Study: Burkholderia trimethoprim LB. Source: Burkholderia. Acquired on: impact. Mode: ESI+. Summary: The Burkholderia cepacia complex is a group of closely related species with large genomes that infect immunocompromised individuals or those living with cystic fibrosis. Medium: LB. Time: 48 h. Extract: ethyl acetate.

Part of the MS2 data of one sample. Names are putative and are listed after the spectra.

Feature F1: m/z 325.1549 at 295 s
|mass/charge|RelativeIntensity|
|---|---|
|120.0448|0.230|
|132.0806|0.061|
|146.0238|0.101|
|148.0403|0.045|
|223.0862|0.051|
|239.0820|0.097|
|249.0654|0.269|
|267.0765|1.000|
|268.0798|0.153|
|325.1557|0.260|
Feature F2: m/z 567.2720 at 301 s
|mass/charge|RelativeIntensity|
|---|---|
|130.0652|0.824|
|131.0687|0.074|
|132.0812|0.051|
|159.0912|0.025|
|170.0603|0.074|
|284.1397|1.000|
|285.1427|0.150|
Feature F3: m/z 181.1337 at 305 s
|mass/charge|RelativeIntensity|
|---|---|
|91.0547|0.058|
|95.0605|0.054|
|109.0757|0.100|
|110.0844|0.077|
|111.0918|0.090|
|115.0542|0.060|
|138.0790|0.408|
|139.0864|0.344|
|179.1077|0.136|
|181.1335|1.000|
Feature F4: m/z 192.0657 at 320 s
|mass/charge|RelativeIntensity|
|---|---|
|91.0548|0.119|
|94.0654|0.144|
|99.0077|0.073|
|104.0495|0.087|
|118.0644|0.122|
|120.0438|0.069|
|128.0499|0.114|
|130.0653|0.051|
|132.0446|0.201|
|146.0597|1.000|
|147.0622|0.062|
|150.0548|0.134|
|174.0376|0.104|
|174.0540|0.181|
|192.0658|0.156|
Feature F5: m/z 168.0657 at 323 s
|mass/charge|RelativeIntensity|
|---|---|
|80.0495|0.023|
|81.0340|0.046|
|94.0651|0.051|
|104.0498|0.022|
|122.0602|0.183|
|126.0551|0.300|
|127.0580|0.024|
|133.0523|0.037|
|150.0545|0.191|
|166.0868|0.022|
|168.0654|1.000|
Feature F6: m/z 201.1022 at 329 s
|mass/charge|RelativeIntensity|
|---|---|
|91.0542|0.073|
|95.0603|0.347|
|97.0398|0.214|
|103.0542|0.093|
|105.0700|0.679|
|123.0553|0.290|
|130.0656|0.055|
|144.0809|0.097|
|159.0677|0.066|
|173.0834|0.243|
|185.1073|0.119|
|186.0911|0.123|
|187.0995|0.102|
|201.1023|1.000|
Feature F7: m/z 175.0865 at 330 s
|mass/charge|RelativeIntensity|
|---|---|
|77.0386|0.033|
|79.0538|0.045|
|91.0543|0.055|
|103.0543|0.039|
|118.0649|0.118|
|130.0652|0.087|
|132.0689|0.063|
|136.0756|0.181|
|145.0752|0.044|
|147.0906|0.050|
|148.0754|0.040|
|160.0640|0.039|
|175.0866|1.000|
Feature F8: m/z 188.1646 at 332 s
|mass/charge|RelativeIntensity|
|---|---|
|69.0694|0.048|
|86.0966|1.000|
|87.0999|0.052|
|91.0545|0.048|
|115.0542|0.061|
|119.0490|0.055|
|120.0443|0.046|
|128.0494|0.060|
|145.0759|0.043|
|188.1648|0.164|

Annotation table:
F1 (325.1549): Ion C19H21N2O3+, likely [M+H]+ of C19H20N2O3; structure open.
Structure candidates for C19H20N2O3 [M+H]+, most likely first: Oxyphenbutazone, CCCCC1C(=O)N(c2ccccc2)N(c2ccc(O)cc2)C1=O 0.14; something else 0.86
Fragment ions: 325.1557 C19H21N2O3+ precursor; 267.0765 C15H11N2O3+ (loss of C4H10); 239.0820 C14H11N2O2+ (loss of C5H10O); 223.0862 C14H11N2O+ (loss of C5H10O2); 132.0806 C9H10N+ (loss of C10H11NO3); 120.0448 C7H6NO+
F2 (567.2720): Ion formula C32H35N6O4+; adduct and structure open. Likely class: Carboxylic acids and derivatives.
Fragment ions: 284.1397 C16H18N3O2+; 170.0603 C11H8NO+; 132.0812 C9H10N+; 130.0652 C9H8N+
F3 (181.1337): Ion C10H17N2O+, likely [M+H]+ of C10H16N2O; structure open. Likely class: Diazines.
Structure candidates for C10H16N2O [M+H]+, most likely first: 5,6-dimethyl-3-(2-methylpropyl)-1H-pyrazin-2-one, Cc1nc(CC(C)C)c(=O)[nH]c1C 0.09; 1,6-dimethyl-3-(2-methylpropyl)pyrazin-2-one, Cc1cnc(CC(C)C)c(=O)n1C 0.05; something else 0.86
Fragment ions: 181.1335 C10H17N2O+ precursor; 139.0864 C7H11N2O+ (loss of C3H6); 138.0790 C7H10N2O+•; 111.0918 C6H11N2+ (loss of C4H6O); 109.0757 C6H9N2+ (loss of C4H8O); 95.0605 C5H7N2+ (loss of C5H10O); 91.0547 C7H7+ (loss of C3H10N2O)
F4 (192.0657): Ion C10H10NO3+, likely [M+H]+ of C10H9NO3; structure open.
Fragment ions: 192.0658 C10H10NO3+ precursor; 174.0540 C10H8NO2+ (loss of H2O); 150.0548 C8H8NO2+ (loss of C2H2O); 146.0597 C9H8NO+ (loss of CH2O2); 132.0446 C8H6NO+ (loss of C2H4O2); 130.0653 C9H8N+ (loss of CH2O3); 128.0499 C9H6N+ (loss of CH2O2 + H2O); 120.0438 C7H6NO+ (loss of C3H4O2); 118.0644 C8H8N+ (loss of C2H2O3); 104.0495 C7H6N+ (loss of C3H4O3); 99.0077 C4H3O3+ (loss of C6H7N); 94.0654 C6H8N+ (loss of C4H2O3); 91.0548 C7H7+ (loss of C3H3NO3)
F5 (168.0657): Ion C8H10NO3+, likely [M+H]+ of C8H9NO3; structure open.
Structure candidates for C8H9NO3 [M+H]+, most likely first: 2-acetyl-3-hydroxy-1-methylpyridin-4-one, CC(=O)c1c(O)c(=O)ccn1C 0.06; Pyridoxal, Cc1ncc(CO)c(C=O)c1O 0.05; something else 0.89
Fragment ions: 168.0654 C8H10NO3+ precursor; 150.0545 C8H8NO2+ (loss of H2O); 133.0523 C8H7NO+•; 126.0551 C6H8NO2+ (loss of C2H2O); 122.0602 C7H8NO+ (loss of CH2O2); 104.0498 C7H6N+ (loss of CH2O2 + H2O); 94.0651 C6H8N+ (loss of C2H2O3); 81.0340 C5H5O+ (loss of C3H5NO2); 80.0495 C5H6N+ (loss of C3H4O3)
F6 (201.1022): Ion C12H13N2O+, likely [M+H]+ of C12H12N2O; structure open.
Structure candidates for C12H12N2O [M+H]+, most likely first: 3-(1-phenylethyl)-1H-pyrazin-2-one, CC(c1ccccc1)c1ncc[nH]c1=O 0.13; something else 0.87
Fragment ions: 201.1023 C12H13N2O+ precursor; 173.0834 C11H11NO+•; 144.0809 C10H10N+ (loss of C2H3NO); 130.0656 C9H8N+ (loss of C3H5NO); 123.0553 C6H7N2O+ (loss of C6H6); 105.0700 C8H9+ (loss of C4H4N2O); 103.0542 C8H7+ (loss of C4H6N2O); 97.0398 C4H5N2O+ (loss of C8H8); 95.0603 C5H7N2+ (loss of C7H6O); 91.0542 C7H7+ (loss of C5H6N2O)
F7 (175.0865): Ion C10H11N2O+, likely [M+H]+ of C10H10N2O; structure open.
Structure candidates for C10H10N2O [M+H]+, most likely first: Cc1cc(=O)[nH]c2cc(N)ccc12 0.07; 1,3-dihydro-5-methyl-2h-1,4-benzodiazepen-2-one, CC1=NCC(O)=Nc2ccccc21 0.04; something else 0.89
Fragment ions: 175.0866 C10H11N2O+ precursor; 160.0640 C9H8N2O+•; 148.0754 C9H10NO+ (loss of HCN); 145.0752 C9H9N2+ (loss of CH2O); 136.0756 C8H10NO+ (loss of C2HN); 132.0689 C8H8N2+•; 130.0652 C9H8N+ (loss of CH3NO); 118.0649 C8H8N+ (loss of C2H3NO); 103.0543 C8H7+ (loss of C2H4N2O); 91.0543 C7H7+ (loss of C3H4N2O); 79.0538 C6H7+ (loss of C4H4N2O); 77.0386 C6H5+ (loss of C4H6N2O)
F8 (188.1646): Ion C10H22NO2+, likely [M+H]+ of C10H21NO2; structure open.
Fragment ions: 188.1648 C10H22NO2+ precursor; 91.0545 C7H7+ (loss of C3H15NO2); 86.0966 C5H12N+ (loss of C5H10O2); 69.0694 C5H9+ (loss of C5H13NO2)
